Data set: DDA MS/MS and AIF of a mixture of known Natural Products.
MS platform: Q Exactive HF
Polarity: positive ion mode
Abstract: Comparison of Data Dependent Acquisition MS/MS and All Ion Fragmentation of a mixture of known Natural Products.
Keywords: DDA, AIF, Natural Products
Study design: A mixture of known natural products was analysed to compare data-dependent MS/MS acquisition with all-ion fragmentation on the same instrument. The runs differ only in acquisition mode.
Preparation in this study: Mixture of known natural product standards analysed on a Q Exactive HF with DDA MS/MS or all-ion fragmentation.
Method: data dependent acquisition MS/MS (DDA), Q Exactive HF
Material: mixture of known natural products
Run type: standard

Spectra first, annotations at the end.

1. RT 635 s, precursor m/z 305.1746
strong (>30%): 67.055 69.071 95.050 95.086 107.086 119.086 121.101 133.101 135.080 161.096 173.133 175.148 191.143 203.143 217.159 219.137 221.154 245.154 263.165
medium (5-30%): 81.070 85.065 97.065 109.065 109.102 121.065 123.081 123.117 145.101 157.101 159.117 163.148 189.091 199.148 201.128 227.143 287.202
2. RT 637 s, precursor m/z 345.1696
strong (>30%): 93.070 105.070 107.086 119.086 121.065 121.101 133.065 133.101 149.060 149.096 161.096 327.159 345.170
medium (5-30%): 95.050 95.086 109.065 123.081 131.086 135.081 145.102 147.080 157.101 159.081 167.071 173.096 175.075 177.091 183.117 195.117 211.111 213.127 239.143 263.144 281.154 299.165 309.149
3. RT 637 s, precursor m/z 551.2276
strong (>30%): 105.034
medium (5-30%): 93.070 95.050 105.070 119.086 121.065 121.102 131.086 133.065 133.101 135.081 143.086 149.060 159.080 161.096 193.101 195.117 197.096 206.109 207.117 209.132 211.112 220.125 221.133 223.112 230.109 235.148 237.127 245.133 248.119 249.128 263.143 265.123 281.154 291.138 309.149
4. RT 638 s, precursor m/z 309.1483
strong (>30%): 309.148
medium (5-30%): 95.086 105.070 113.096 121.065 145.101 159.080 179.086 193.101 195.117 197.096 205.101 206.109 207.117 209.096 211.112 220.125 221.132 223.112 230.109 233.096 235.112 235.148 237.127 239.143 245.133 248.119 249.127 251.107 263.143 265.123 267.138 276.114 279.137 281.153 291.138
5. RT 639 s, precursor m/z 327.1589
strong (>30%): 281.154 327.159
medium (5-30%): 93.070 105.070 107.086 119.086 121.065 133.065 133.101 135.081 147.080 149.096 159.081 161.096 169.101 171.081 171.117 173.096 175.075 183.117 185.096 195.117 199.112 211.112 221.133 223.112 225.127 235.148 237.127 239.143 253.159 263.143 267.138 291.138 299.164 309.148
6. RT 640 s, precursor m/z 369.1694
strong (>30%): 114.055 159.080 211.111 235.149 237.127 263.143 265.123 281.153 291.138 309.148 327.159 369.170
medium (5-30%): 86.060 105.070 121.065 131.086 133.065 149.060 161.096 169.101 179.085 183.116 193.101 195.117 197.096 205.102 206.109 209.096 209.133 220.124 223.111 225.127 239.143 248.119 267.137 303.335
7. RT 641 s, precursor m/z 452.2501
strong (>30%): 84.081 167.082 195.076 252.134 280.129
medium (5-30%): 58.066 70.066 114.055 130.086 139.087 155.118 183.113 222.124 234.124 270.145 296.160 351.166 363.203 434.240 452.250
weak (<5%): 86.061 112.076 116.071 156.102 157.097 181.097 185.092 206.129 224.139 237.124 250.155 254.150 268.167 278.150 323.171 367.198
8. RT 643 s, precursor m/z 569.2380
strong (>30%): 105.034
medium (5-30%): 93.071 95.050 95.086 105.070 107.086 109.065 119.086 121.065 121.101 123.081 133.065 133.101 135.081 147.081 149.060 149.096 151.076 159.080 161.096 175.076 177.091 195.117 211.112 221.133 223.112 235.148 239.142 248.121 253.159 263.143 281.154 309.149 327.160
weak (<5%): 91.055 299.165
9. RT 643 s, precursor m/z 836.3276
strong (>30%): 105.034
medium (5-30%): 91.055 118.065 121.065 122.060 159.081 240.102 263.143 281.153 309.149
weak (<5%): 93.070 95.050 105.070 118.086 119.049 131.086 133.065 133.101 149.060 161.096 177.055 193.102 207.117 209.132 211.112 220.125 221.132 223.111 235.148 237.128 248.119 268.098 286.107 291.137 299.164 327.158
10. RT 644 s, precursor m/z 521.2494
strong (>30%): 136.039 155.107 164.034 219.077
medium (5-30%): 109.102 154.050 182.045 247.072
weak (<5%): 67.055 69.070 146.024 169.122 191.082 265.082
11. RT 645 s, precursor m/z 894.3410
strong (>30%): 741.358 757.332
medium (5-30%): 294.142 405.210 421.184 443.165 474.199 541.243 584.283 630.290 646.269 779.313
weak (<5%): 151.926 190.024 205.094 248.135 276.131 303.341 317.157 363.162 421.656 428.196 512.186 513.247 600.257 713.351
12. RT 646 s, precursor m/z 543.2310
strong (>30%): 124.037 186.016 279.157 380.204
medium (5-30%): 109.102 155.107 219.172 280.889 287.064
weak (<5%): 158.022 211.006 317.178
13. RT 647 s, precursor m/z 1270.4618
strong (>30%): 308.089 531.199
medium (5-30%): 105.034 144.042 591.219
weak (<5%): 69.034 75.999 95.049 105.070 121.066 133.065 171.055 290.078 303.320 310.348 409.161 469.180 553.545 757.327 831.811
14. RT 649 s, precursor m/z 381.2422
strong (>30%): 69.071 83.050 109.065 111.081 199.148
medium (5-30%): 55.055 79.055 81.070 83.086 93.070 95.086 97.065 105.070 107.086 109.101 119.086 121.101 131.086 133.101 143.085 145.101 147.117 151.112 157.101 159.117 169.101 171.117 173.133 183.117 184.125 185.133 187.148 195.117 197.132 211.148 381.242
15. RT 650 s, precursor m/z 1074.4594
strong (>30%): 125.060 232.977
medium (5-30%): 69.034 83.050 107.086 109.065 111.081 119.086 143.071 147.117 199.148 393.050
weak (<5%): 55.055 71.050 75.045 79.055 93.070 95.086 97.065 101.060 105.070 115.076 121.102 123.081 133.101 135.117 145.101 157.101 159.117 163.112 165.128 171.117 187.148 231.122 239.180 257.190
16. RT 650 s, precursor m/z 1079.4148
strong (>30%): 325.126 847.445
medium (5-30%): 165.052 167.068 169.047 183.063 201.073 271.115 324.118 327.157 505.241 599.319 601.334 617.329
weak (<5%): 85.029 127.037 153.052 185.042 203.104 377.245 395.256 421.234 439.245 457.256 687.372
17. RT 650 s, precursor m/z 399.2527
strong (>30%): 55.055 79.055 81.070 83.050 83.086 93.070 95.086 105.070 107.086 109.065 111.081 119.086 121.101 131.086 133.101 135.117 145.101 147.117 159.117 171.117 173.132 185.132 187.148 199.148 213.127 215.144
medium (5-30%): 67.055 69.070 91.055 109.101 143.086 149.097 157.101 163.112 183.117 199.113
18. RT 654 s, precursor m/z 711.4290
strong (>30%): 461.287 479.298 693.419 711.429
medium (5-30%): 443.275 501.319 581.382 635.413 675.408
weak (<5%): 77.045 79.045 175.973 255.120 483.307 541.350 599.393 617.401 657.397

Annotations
1 (305.1746): Best ion formula, uncertain: C18H25O4+.
Annotated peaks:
263.165: C16H23O3+
245.154: C16H21O2+
227.143: C16H19O+
221.154: C14H21O2+
219.137: C14H19O2+
217.159: C15H21O+
203.143: C14H19O+
201.128: C14H17O+
199.148: C15H19+
191.143: C13H19O+
189.091: C12H13O2+
175.148: C13H19+
173.133: C13H17+
163.148: C12H19+
161.096: C11H13O+
159.117: C12H15+
157.101: C12H13+
145.101: C11H13+
135.080: C9H11O+
133.101: C10H13+
123.117: C9H15+
123.081: C8H11O+
121.101: C9H13+
121.065: C8H9O+
119.086: C9H11+
109.102: C8H13+
109.065: C7H9O+
107.086: C8H11+
97.065: C6H9O+
95.086: C7H11+
95.050: C6H7O+
85.065: C5H9O+
81.070: C6H9+
69.071: C5H9+
67.055: C5H7+
2 (345.1696): Composition C20H25O5+; not identified further. (p = 1.00).
Annotated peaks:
345.170: precursor
327.159: C20H23O4+
309.149: C20H21O3+
299.165: C19H23O3+
281.154: C19H21O2+
263.144: C19H19O+
239.143: C17H19O+
213.127: C15H17O+
211.111: C15H15O+
195.117: C15H15+
183.117: C14H15+
177.091: C11H13O2+
175.075: C11H11O2+
173.096: C12H13O+
167.071: C9H11O3+
161.096: C11H13O+
159.081: C11H11O+
157.101: C12H13+
149.096: C10H13O+
149.060: C9H9O2+
147.080: C10H11O+
145.102: C11H13+
135.081: C9H11O+
133.101: C10H13+
133.065: C9H9O+
131.086: C10H11+
123.081: C8H11O+
121.101: C9H13+
121.065: C8H9O+
119.086: C9H11+
109.065: C7H9O+
107.086: C8H11+
105.070: C8H9+
95.086: C7H11+
95.050: C6H7O+
93.070: C7H9+
3 (551.2276): Composition C31H35O9+; not identified further.
Ranked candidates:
Baccatin III, CC(=O)OC1C(=O)C2(C)C(O)CC3OCC3(OC(C)=O)C2C(OC(=O)c2ccccc2)C2(O)CC(O)C(C)=C1C2(C)C as [M+H-2H2O]+ (0.30)
CC(=O)OC1C(=O)C2(C)C=CC3OCC3(OC(C)=O)C2C(OC(=O)c2ccccc2)C2(O)CC(O)C(C)=C1C2(C)C as [M+H-H2O]+ (0.07)
something else (0.63)
Annotated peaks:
309.149: C20H21O3+
291.138: C20H19O2+
281.154: C19H21O2+
265.123: C18H17O2+
263.143: C19H19O+
249.128: C18H17O+
245.133: C19H17+
237.127: C17H17O+
235.148: C18H19+
223.112: C16H15O+
221.133: C17H17+
211.112: C15H15O+
209.132: C16H17+
207.117: C16H15+
197.096: C14H13O+
195.117: C15H15+
193.101: C15H13+
161.096: C11H13O+
159.080: C11H11O+
149.060: C9H9O2+
143.086: C11H11+
135.081: C9H11O+
133.101: C10H13+
133.065: C9H9O+
131.086: C10H11+
121.102: C9H13+
121.065: C8H9O+
119.086: C9H11+
105.070: C8H9+
105.034: C7H5O+
95.050: C6H7O+
93.070: C7H9+
4 (309.1483): Composition C20H21O3+; not identified further.
Annotated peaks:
309.148: precursor
291.138: C20H19O2+
281.153: C19H21O2+
279.137: C19H19O2+
276.114: C19H16O2+•
267.138: C18H19O2+
265.123: C18H17O2+
263.143: C19H19O+
251.107: C17H15O2+
249.127: C18H17O+
248.119: C18H16O+•
245.133: C19H17+
239.143: C17H19O+
237.127: C17H17O+
235.148: C18H19+
235.112: C17H15O+
233.096: C17H13O+
230.109: C18H14+•
223.112: C16H15O+
221.132: C17H17+
220.125: C17H16+•
211.112: C15H15O+
209.096: C15H13O+
207.117: C16H15+
206.109: C16H14+•
205.101: C16H13+
197.096: C14H13O+
195.117: C15H15+
193.101: C15H13+
179.086: C14H11+
159.080: C11H11O+
145.101: C11H13+
121.065: C8H9O+
113.096: C7H13O+
105.070: C8H9+
95.086: C7H11+
5 (327.1589): Composition C20H23O4+; not identified further. Possibly an in-source product of 2.
Annotated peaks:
327.159: precursor
309.148: C20H21O3+
299.164: C19H23O3+
291.138: C20H19O2+
281.154: C19H21O2+
267.138: C18H19O2+
263.143: C19H19O+
253.159: C18H21O+
239.143: C17H19O+
237.127: C17H17O+
235.148: C18H19+
225.127: C16H17O+
223.112: C16H15O+
221.133: C17H17+
211.112: C15H15O+
199.112: C14H15O+
195.117: C15H15+
185.096: C13H13O+
183.117: C14H15+
175.075: C11H11O2+
173.096: C12H13O+
171.117: C13H15+
171.081: C12H11O+
169.101: C13H13+
161.096: C11H13O+
159.081: C11H11O+
149.096: C10H13O+
147.080: C10H11O+
135.081: C9H11O+
133.101: C10H13+
133.065: C9H9O+
121.065: C8H9O+
119.086: C9H11+
107.086: C8H11+
105.070: C8H9+
93.070: C7H9+
6 (369.1694): Composition C22H25O5+; not identified further. (p = 1.00).
Annotated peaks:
369.170: precursor
327.159: C20H23O4+
309.148: C20H21O3+
291.138: C20H19O2+
281.153: C19H21O2+
265.123: C18H17O2+
263.143: C19H19O+
248.119: C18H16O+•
239.143: C17H19O+
237.127: C17H17O+
235.149: C18H19+
225.127: C16H17O+
220.124: C17H16+•
211.111: C15H15O+
209.133: C16H17+
209.096: C15H13O+
206.109: C16H14+•
205.102: C16H13+
197.096: C14H13O+
195.117: C15H15+
193.101: C15H13+
183.116: C14H15+
179.085: C14H11+
169.101: C13H13+
161.096: C11H13O+
159.080: C11H11O+
149.060: C9H9O2+
133.065: C9H9O+
131.086: C10H11+
121.065: C8H9O+
105.070: C8H9+
7 (452.2501): Composition C21H34N5O6+; not identified further.
Annotated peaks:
452.250: precursor
434.240: C21H32N5O5+
367.198: C17H27N4O5+
363.203: C18H27N4O4+
351.166: C16H23N4O5+
296.160: C14H22N3O4+
280.129: C13H18N3O4+
270.145: C12H20N3O4+
252.134: C12H18N3O3+
234.124: C12H16N3O2+
222.124: C11H16N3O2+
195.076: C9H11N2O3+
183.113: C9H15N2O2+
167.082: C8H11N2O2+
155.118: C8H15N2O+
139.087: C7H11N2O+
130.086: C6H12NO2+
114.055: C5H8NO2+
84.081: C5H10N+
70.066: C4H8N+
58.066: C3H8N+
8 (569.2380): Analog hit: Baccatin III | CC(=O)OC1=C2C(C)C(O)CC(O)(C(OC(=O)c3ccccc3)C3C4(OC(C)=O)COC4CC(O)C3(C)C1=O)C2(C)C | [M+H]+ | delta -18.0106 | -H2O. That gives C31H37O10+. Most simply water lost: an anhydro form, or an in-source dehydration ion of the same compound, position undetermined. Treat the relationship as a lead only.
Annotated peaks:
327.160: C20H23O4+
309.149: C20H21O3+
299.165: C19H23O3+
281.154: C19H21O2+
263.143: C19H19O+
253.159: C18H21O+
239.142: C17H19O+
235.148: C18H19+
223.112: C16H15O+
221.133: C17H17+
211.112: C15H15O+
195.117: C15H15+
177.091: C11H13O2+
175.076: C11H11O2+
161.096: C11H13O+
159.080: C11H11O+
151.076: C9H11O2+
149.096: C10H13O+
149.060: C9H9O2+
147.081: C10H11O+
135.081: C9H11O+
133.101: C10H13+
133.065: C9H9O+
123.081: C8H11O+
121.101: C9H13+
121.065: C8H9O+
119.086: C9H11+
109.065: C7H9O+
107.086: C8H11+
105.070: C8H9+
105.034: C7H5O+
95.086: C7H11+
95.050: C6H7O+
93.071: C7H9+
91.055: C7H7+
9 (836.3276): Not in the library, but it fragments like Taxol (CC(=O)OC1=C2C(C)C(OC(=O)C(O)C(NC(=O)c3ccccc3)c3ccccc3)CC(O)(C(OC(=O)c3ccccc3)C3C4(OC(C)=O)COC4CC(O)C3(C)C1=O)C2(C)C) offset by -18.0106 = -H2O. Ion formula C47H50NO13+. Reads as water lost: an anhydro form, or an in-source dehydration ion of the same compound. Treat the relationship as a lead only.
Annotated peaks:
309.149: C20H21O3+
281.153: C19H21O2+
268.098: C16H14NO3+
263.143: C19H19O+
240.102: C15H14NO2+
237.128: C17H17O+
235.148: C18H19+
221.132: C17H17+
211.112: C15H15O+
209.132: C16H17+
193.102: C15H13+
177.055: C10H9O3+
161.096: C11H13O+
159.081: C11H11O+
149.060: C9H9O2+
133.101: C10H13+
133.065: C9H9O+
131.086: C10H11+
122.060: C7H8NO+
121.065: C8H9O+
119.049: C8H7O+
118.065: C8H8N+
105.070: C8H9+
105.034: C7H5O+
95.050: C6H7O+
93.070: C7H9+
91.055: C7H7+
10 (521.2494): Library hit: Antimycin A3; C26H36N2O9; [M+H]+; CCCCC1C(=O)OC(C)C(NC(=O)c2cccc(NC=O)c2O)C(=O)OC(C)C1OC(=O)CC(C)C. Compound class: Benzenoids > Benzene and substituted derivatives.
Annotated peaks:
265.082: C12H13N2O5+
247.072: C12H11N2O4+
219.077: C11H11N2O3+
182.045: C8H8NO4+
164.034: C8H6NO3+ (*C(=O)c1cccc(NC=O)c1O)
155.107: C9H15O2+
154.050: C7H8NO3+
136.039: C7H6NO2+ (*c1cccc(NC=O)c1O)
109.102: C8H13+
67.055: C5H7+
11 (894.3410): Unknown.
12 (543.2310): [M+Na]+ of C26H36N2O9: Antimycin A3, CCCCC1C(=O)OC(C)C(NC(=O)c2cccc(NC=O)c2O)C(=O)OC(C)C1OC(=O)CC(C)C, or an isomer much like it. Likely class: Benzene and substituted derivatives.
Ranked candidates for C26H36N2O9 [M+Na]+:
Antimycin A3, CCCCC1C(=O)OC(C)C(NC(=O)c2cccc(NC=O)c2O)C(=O)OC(C)C1OC(=O)CC(C)C (0.38)
Antimycin A3a 2'R-epimer, CCCCC1C(=O)OC(C)C(NC(=O)c2cccc(NC=O)c2O)C(=O)OC(C)C1OC(=O)C(C)CC (0.06)
CCCCOC1C(C)OC(=O)C(NC(=O)c2cccc(NC=O)c2O)C(C)OC(=O)C1CCC1COC1 (0.06)
CCCCC1C(=O)OC(C)C(NC(=O)c2ccc(NC=O)c(O)c2)C(=O)OC(C)C1OC(=O)C(C)(C)C (0.04)
something else (0.46)
Annotated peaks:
380.204: C18H31NNaO6+
287.064: C12H12N2NaO5+
279.157: C14H24NaO4+
219.172: C13H24NaO+
211.006: C3H8NaO9+
186.016: C8H5NNaO3+
158.022: C7H5NNaO2+
155.107: C9H15O2+
124.037: C4H7NNaO2+
109.102: C8H13+
13 (1270.4618): Unassigned.
14 (381.2422): Composition C25H33O3+; not identified further.
Annotated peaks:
381.242: precursor
211.148: C16H19+
199.148: C15H19+
197.132: C15H17+
195.117: C15H15+
187.148: C14H19+
185.133: C14H17+
184.125: C14H16+•
183.117: C14H15+
173.133: C13H17+
171.117: C13H15+
169.101: C13H13+
159.117: C12H15+
157.101: C12H13+
151.112: C10H15O+
147.117: C11H15+
145.101: C11H13+
143.085: C11H11+
133.101: C10H13+
131.086: C10H11+
121.101: C9H13+
119.086: C9H11+
111.081: C7H11O+
109.101: C8H13+
109.065: C7H9O+
107.086: C8H11+
105.070: C8H9+
97.065: C6H9O+
95.086: C7H11+
93.070: C7H9+
83.086: C6H11+
83.050: C5H7O+
81.070: C6H9+
79.055: C6H7+
69.071: C5H9+
55.055: C4H7+
15 (1074.4594): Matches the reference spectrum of Fidaxomicin. Formula C52H74Cl2O18, ion [M+NH4]+, structure CCc1c(Cl)c(O)c(Cl)c(O)c1C(=O)OC1C(C)OC(OCC2=CC=CCC(O)C(C)=CC(CC)C(OC3OC(C)(C)C(OC(=O)C(C)C)C(O)C3O)C(C)=CC(C)=CCC(C(C)O)OC2=O)C(OC)C1O. Regioisomers cannot be ruled out by MS2.
Annotated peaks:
393.050: C16H19Cl2O7+
257.190: C18H25O+
239.180: C18H23+
232.977: C9H7Cl2O3+
231.122: C11H19O5+
199.148: C15H19+
187.148: C14H19+
171.117: C13H15+
165.128: C11H17O+
163.112: C11H15O+
159.117: C12H15+
157.101: C12H13+
147.117: C11H15+
145.101: C11H13+
143.071: C7H11O3+
135.117: C10H15+
133.101: C10H13+
125.060: C7H9O2+
123.081: C8H11O+
121.102: C9H13+
119.086: C9H11+
115.076: C6H11O2+
111.081: C7H11O+
109.065: C7H9O+
107.086: C8H11+
105.070: C8H9+
101.060: C5H9O2+
97.065: C6H9O+
95.086: C7H11+
93.070: C7H9+
83.050: C5H7O+
79.055: C6H7+
75.045: C3H7O2+
16 (1079.4148): [M+Na]+ of Fidaxomicin (C52H74Cl2O18); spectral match. C1(O)CC=CC=C(COC2OC(C)C(OC(=O)c3c(O)c(Cl)c(O)c(Cl)c3CC)C(O)C2OC)C(=O)OC(C(C)O)CC=C(C)C=C(C)C(OC2OC(C)(C)C(OC(=O)C(C)C)C(O)C2O)C(CC)C=C1C Isomers are not excluded.
Annotated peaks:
421.234: C19H39ClNaO6+
325.126: C14H22NaO7+
271.115: C11H20NaO6+
203.104: C11H16NaO2+
201.073: C7H14NaO5+
183.063: C7H12NaO4+
169.047: C6H10NaO4+
167.068: C7H12NaO3+
165.052: C7H10NaO3+
153.052: C6H10NaO3+
127.037: C4H8NaO3+
17 (399.2527): Composition C25H35O4+; not identified further. (p = 0.99).
Annotated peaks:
215.144: C15H19O+
213.127: C15H17O+
199.148: C15H19+
199.113: C14H15O+
187.148: C14H19+
185.132: C14H17+
183.117: C14H15+
173.132: C13H17+
171.117: C13H15+
163.112: C11H15O+
159.117: C12H15+
157.101: C12H13+
149.097: C10H13O+
147.117: C11H15+
145.101: C11H13+
143.086: C11H11+
135.117: C10H15+
133.101: C10H13+
131.086: C10H11+
121.101: C9H13+
119.086: C9H11+
111.081: C7H11O+
109.101: C8H13+
109.065: C7H9O+
107.086: C8H11+
105.070: C8H9+
95.086: C7H11+
93.070: C7H9+
91.055: C7H7+
83.086: C6H11+
83.050: C5H7O+
81.070: C6H9+
79.055: C6H7+
69.070: C5H9+
67.055: C5H7+
55.055: C4H7+
18 (711.4290): Likely formula C36H64O12 ([M+Na]+, ion C36H64NaO12+). Likely class: Fatty Acyls. (p = 0.96).
Ranked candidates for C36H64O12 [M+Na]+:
COC(C(C)C(=O)O)C(C)C1OC2(CCC(C)(C3CCC(C(C)O)(C4OC(C(O)C(C)CC(C)C(O)CO)CC4C)O3)O2)CC(O)C1C (0.09)
CCC1(C2OC(C(O)C(C)CC(C)C(O)CO)CC2CO)CCC(C2(C)CCC3(CC(O)C(C)C(C(C)C(OC)C(C)C(=O)O)O3)O2)O1 (0.07)
something else (0.84)
Annotated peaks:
711.429: precursor
693.419: C36H62NaO11+
635.413: C34H60NaO9+
501.319: C28H46NaO6+
479.298: C25H44NaO7+
461.287: C25H42NaO6+
